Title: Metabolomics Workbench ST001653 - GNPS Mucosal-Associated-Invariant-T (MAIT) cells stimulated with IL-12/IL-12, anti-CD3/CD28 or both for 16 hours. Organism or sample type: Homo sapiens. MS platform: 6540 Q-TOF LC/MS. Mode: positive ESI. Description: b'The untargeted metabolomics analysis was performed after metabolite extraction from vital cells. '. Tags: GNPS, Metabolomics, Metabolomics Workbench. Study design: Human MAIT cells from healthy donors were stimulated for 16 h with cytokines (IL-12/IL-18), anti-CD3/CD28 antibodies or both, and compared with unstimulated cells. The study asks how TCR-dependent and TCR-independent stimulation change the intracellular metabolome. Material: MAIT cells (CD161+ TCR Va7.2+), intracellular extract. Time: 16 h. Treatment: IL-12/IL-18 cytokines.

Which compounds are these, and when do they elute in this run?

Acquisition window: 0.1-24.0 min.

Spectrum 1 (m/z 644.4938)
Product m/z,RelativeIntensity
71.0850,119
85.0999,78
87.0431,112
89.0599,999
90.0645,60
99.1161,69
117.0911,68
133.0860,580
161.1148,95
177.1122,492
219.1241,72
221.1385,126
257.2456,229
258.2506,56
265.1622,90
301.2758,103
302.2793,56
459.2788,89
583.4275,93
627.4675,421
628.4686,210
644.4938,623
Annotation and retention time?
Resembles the [M+NH4]+ spectrum of Polidocanol (CCCCCCCCCCCCOCCOCCOCCOCCOCCOCCOCCOCCOCCO, m/z 600.4681); the precursor differs by +C2H4O. Formula C32H66O11, [M+NH4]+. The link is tentative. Retention time: 20.8 min.
Fragment ions: 644.4938: C32H70NO11+ (precursor); 627.4675: C32H67O11+; 459.2788: C20H43O11+; 301.2758: C21H35N+•; 221.1385: C10H21O5+; 177.1122: C8H17O4+; 133.0860: C6H13O3+; 117.0911: C6H13O2+; 99.1161: C7H15+; 89.0599: C4H9O2+; 87.0431: C4H7O2+; 71.0850: C5H11+

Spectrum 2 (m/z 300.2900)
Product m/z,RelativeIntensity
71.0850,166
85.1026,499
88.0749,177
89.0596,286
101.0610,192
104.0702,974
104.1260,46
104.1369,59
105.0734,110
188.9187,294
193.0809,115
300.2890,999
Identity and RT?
Ion formula C18H38NO2+; adduct and structure open. Retention time: 18.9 min.
Fragment ions: 300.2890: C18H38NO2+ (precursor); 104.0702: C4H10NO2+; 88.0749: C4H10NO+; 71.0850: C5H11+

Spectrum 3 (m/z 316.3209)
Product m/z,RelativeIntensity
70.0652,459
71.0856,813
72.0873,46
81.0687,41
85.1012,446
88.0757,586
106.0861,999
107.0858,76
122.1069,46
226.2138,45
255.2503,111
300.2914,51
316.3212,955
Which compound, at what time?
Level 3: related to the [M+H]+ ion of 2,2'-(Tetradecylimino)diethanol, CCCCCCCCCCCCCCN(CCO)CCO, with +CH2 (+14.0157 Da). Formula C19H41NO2, [M+H]+. Likely change: one more CH2 (methylated form or homolog). The formula is firmer than the structure. Retention time: 17.7 min.
Fragment ions: 316.3212: C19H42NO2+ (precursor); 106.0861: C4H12NO2+; 88.0757: C4H10NO+; 85.1012: C6H13+; 71.0856: C5H11+; 70.0652: C4H8N+

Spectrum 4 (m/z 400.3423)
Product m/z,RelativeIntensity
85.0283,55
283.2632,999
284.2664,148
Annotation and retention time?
Ion formula C23H46NO4+; adduct and structure open. Retention time: 18.9 min.
Fragment ions: 283.2632: C18H35O2+; 85.0283: C4H5O2+

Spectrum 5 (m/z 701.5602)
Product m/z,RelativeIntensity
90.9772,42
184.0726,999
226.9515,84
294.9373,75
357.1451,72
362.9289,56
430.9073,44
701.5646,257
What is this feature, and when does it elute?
[M+H]+ of SM 34:2;O2, C39H77N2O6P (rule-based lipid annotation). Sum composition; the individual chains are not resolved. Retention time: 21.5 min.
Fragment ions: 701.5646: C39H78N2O6P+ (precursor); 184.0726: C5H15NO4P+

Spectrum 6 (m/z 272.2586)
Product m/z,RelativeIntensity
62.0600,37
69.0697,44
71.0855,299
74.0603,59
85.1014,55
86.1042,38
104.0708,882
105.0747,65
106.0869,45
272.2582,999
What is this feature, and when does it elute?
Ion formula C16H34NO2+; adduct and structure open. Retention time: 17.5 min.
Candidates for C16H33NO2 [M+H]+, with the chance of each: 2-(Dodecyldimethylammonio)acetate, CCCCCCCCCCCC[N+](C)(C)CC(=O)[O-]: 30%; something else: 70%
Fragment ions: 272.2582: C16H34NO2+ (precursor); 106.0869: C4H12NO2+; 104.0708: C4H10NO2+; 85.1014: C6H13+; 74.0603: C3H8NO+; 71.0855: C5H11+; 69.0697: C5H9+; 62.0600: C2H8NO+

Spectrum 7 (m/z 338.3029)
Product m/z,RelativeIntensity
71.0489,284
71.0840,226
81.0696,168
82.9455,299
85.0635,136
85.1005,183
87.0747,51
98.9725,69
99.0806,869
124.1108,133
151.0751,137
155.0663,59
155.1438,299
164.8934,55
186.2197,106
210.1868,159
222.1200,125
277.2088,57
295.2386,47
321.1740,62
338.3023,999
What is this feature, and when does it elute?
Ion formula C19H41NNaO2+; adduct and structure open. This ion alone may not settle the call. Retention time: 17.8 min.
Fragment ions: 338.3023: C19H41NNaO2+ (precursor); 155.1438: C10H19O+; 99.0806: C6H11O+; 85.1005: C6H13+; 81.0696: C6H9+; 71.0489: C4H7O+

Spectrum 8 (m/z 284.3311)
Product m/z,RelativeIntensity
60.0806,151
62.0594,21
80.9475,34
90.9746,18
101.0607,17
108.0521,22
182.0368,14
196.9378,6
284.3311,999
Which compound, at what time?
Ion formula C19H42N+; adduct and structure open. Retention time: 19.0 min.
Fragment ions: 284.3311: C19H42N+ (precursor); 60.0806: C3H10N+

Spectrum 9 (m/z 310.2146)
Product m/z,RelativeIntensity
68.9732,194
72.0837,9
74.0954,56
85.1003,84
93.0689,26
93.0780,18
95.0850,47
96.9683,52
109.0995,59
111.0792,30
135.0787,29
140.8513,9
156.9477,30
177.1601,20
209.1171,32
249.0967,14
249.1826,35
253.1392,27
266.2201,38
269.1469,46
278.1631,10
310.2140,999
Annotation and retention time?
Ion formula C16H33KNO2+; adduct and structure open. This ion alone may not settle the call. Retention time: 17.5 min.
Fragment ions: 310.2140: C16H33KNO2+ (precursor); 96.9683: C2H2KO2+; 95.0850: C7H11+; 93.0689: C7H9+; 85.1003: C6H13+; 74.0954: C4H12N+; 68.9732: CH2KO+

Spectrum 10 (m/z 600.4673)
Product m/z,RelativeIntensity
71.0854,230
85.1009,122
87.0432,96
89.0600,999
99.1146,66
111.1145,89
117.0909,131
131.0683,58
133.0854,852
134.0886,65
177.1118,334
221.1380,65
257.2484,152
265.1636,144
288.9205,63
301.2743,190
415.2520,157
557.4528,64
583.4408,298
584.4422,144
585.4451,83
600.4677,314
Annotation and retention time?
Tentative: Polidocanol (C30H62O10, [M+NH4]+), CCCCCCCCCCCCOCCOCCOCCOCCOCCOCCOCCOCCOCCO, or a close isomer. Chain isomers are possible. Compound class: Organic oxygen compounds / Organooxygen compounds. Retention time: 20.8 min.
Fragment ions: 600.4677: C30H66NO10+ (precursor); 583.4408: C30H63O10+; 415.2520: C18H39O10+; 301.2743: C18H37O3+; 265.1636: C12H25O6+; 257.2484: C16H33O2+; 221.1380: C10H21O5+; 177.1118: C8H17O4+; 133.0854: C6H13O3+; 117.0909: C6H13O2+; 89.0600: C4H9O2+; 87.0432: C4H7O2+; 85.1009: C6H13+; 71.0854: C5H11+

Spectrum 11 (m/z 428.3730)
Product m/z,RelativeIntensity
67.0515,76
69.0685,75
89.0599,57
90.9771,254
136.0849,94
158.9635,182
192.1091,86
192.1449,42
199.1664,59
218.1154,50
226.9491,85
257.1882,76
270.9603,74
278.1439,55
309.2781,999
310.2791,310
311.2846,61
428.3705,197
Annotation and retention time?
Ion formula C25H50NO4+; adduct and structure open. Retention time: 19.1 min.
Fragment ions: 428.3705: C25H50NO4+ (precursor); 309.2781: C20H37O2+

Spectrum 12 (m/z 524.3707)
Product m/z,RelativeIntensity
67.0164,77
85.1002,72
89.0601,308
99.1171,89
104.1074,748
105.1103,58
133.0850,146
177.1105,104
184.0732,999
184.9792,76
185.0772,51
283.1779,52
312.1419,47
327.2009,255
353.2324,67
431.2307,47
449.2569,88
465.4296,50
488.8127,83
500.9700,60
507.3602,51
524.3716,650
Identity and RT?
[M+H]+ of LPC 18:0, C26H54NO7P (rule-based lipid annotation). Retention time: 21.1 min.
Fragment ions: 524.3716: C26H55NO7P+ (precursor); 184.0732: C5H15NO4P+; 104.1074: C5H14NO+; 99.1171: C7H15+; 85.1002: C6H13+

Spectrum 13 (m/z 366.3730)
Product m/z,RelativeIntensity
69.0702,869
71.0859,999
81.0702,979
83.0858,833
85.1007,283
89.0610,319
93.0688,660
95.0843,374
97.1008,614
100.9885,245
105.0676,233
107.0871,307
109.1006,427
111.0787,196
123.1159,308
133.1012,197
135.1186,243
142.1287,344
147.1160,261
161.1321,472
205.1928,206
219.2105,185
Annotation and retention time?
Ion formula C24H48NO+; adduct and structure open. Retention time: 20.1 min.
Fragment ions: 161.1321: C12H17+; 147.1160: C11H15+; 133.1012: C10H13+; 123.1159: C9H15+; 109.1006: C8H13+; 97.1008: C7H13+; 85.1007: C6H13+; 83.0858: C6H11+; 81.0702: C6H9+; 71.0859: C5H11+; 69.0702: C5H9+

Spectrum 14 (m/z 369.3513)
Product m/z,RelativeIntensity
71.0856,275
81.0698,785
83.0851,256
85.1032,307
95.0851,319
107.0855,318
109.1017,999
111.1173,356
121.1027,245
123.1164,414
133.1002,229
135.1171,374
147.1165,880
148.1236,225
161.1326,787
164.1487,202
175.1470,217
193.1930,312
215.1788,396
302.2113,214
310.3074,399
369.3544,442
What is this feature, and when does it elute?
Ion formula C27H45+; adduct and structure open. Likely class: Steroids and steroid derivatives. Retention time: 20.4 min.
Fragment ions: 369.3544: C27H45+ (precursor); 215.1788: C16H23+; 161.1326: C12H17+; 147.1165: C11H15+; 135.1171: C10H15+; 133.1002: C10H13+; 123.1164: C9H15+; 111.1173: C8H15+; 109.1017: C8H13+; 107.0855: C8H11+; 95.0851: C7H11+; 83.0851: C6H11+; 81.0698: C6H9+; 71.0856: C5H11+

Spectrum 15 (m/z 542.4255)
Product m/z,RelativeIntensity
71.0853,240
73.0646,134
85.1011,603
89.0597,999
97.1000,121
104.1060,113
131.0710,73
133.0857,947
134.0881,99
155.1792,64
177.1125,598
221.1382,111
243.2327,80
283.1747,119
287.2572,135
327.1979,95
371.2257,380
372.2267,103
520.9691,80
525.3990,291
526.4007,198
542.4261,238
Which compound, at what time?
Ion formula C27H60NO9+; adduct and structure open. Likely class: Organooxygen compounds. Retention time: 19.9 min.
Fragment ions: 542.4261: C27H60NO9+ (precursor); 525.3990: C27H57O9+; 371.2257: C16H35O9+; 287.2572: C17H35O3+; 283.1747: C12H27O7+; 243.2327: C15H31O2+; 221.1382: C10H21O5+; 177.1125: C8H17O4+; 155.1792: C11H23+; 133.0857: C6H13O3+; 131.0710: C6H11O3+; 89.0597: C4H9O2+; 85.1011: C6H13+; 73.0646: C4H9O+; 71.0853: C5H11+

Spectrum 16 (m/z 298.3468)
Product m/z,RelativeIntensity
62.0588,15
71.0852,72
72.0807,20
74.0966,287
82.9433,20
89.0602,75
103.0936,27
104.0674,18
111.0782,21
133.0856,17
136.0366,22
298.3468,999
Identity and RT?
Ion formula C20H44N+; adduct and structure open. Likely class: Organonitrogen compounds. Retention time: 19.0 min.
Fragment ions: 298.3468: C20H44N+ (precursor); 74.0966: C4H12N+; 72.0807: C4H10N+; 71.0852: C5H11+

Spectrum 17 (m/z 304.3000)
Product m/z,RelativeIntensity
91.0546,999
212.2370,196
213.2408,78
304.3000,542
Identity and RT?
Benzododecinium, CCCCCCCCCCCC[N+](C)(C)Cc1ccccc1 or a close isomer (C21H38N, [M]+). Likely class: Benzene and substituted derivatives. Retention time: 17.8 min.
Candidates for C21H38N [M]+, with the chance of each: Benzododecinium, CCCCCCCCCCCC[N+](C)(C)Cc1ccccc1: 95%; something else: 5%
Fragment ions: 304.3000: C21H38N+ (precursor); 212.2370: C14H30N+; 91.0546: C7H7+

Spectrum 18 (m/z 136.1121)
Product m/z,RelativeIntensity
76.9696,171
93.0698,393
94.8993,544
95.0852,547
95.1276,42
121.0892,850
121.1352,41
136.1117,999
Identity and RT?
Ion formula C9H14N+; adduct and structure open. Retention time: 17.6 min.
Fragment ions: 136.1117: C9H14N+ (precursor); 121.0892: C8H11N+•; 95.0852: C7H11+; 93.0698: C7H9+

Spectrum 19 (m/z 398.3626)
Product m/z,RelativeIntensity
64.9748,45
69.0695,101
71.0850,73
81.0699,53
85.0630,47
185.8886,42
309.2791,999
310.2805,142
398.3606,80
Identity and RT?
Ion formula C24H48NO3+; adduct and structure open. Retention time: 19.2 min.
Candidates for C24H48NO3 [M]+, with the chance of each: CCCCCCCCC=CCCCCCCCC(=O)OCC[N+](C)(C)CCO: 46%; something else: 54%
Fragment ions: 398.3606: C24H48NO3+ (precursor); 309.2791: C20H37O2+; 81.0699: C6H9+; 71.0850: C5H11+; 69.0695: C5H9+

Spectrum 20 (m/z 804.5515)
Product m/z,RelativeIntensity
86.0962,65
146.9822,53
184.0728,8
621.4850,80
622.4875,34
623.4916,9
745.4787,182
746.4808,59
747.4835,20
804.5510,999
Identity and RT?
Ion formula C44H80NNaO8P+; adduct and structure open. Likely class: Glycerophospholipids. Retention time: 21.2 min.
Fragment ions: 804.5510: C44H80NNaO8P+ (precursor); 745.4787: C41H71NaO8P+; 146.9822: C2H5NaO4P+; 86.0962: C5H12N+

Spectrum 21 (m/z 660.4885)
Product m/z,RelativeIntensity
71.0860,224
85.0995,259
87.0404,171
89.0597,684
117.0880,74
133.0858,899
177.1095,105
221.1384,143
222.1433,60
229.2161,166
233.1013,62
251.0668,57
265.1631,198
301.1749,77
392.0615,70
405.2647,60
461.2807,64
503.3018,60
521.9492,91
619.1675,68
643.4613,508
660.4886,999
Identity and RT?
Likely formula C32H66O12 ([M+NH4]+, ion C32H70NO12+). Likely class: Organooxygen compounds. Retention time: 19.7 min.
Candidates for C32H66O12 [M+NH4]+, with the chance of each: CCCCCCCCCCOCCOCCOCCOCCOCCOCCOCCOCCOCCOCCOCCO: 44%; something else: 56%
Fragment ions: 660.4886: C32H70NO12+ (precursor); 643.4613: C32H67O12+; 265.1631: C12H25O6+; 233.1013: C10H17O6+; 229.2161: C14H29O2+; 221.1384: C10H21O5+; 133.0858: C6H13O3+; 89.0597: C4H9O2+; 71.0860: C5H11+

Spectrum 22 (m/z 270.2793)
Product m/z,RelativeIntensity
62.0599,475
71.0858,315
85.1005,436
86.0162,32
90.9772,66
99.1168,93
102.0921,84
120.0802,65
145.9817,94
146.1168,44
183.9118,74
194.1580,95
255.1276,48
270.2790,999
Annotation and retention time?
Ion formula C17H36NO+; adduct and structure open. Retention time: 17.9 min.
Candidates for C17H35NO [M+H]+, with the chance of each: Capsi-amide, CC(=O)NCCCCCCCCCCCCC(C)C: 38%; N-dodecylpentanamide, CCCCCCCCCCCCNC(=O)CCCC: 7%; something else: 55%
Fragment ions: 270.2790: C17H36NO+ (precursor); 102.0921: C5H12NO+; 99.1168: C7H15+; 85.1005: C6H13+; 71.0858: C5H11+; 62.0599: C2H8NO+

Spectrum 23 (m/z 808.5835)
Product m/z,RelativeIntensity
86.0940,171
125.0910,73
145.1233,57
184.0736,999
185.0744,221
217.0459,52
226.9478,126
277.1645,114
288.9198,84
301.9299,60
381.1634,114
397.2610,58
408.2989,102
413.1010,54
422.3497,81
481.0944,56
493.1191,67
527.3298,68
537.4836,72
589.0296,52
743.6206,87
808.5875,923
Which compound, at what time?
[M+H]+ of PC 38:5, C46H82NO8P (rule-based lipid annotation). Retention time: 21.4 min.
Fragment ions: 808.5875: C46H83NO8P+ (precursor); 217.0459: C5H14O7P+; 184.0736: C5H15NO4P+
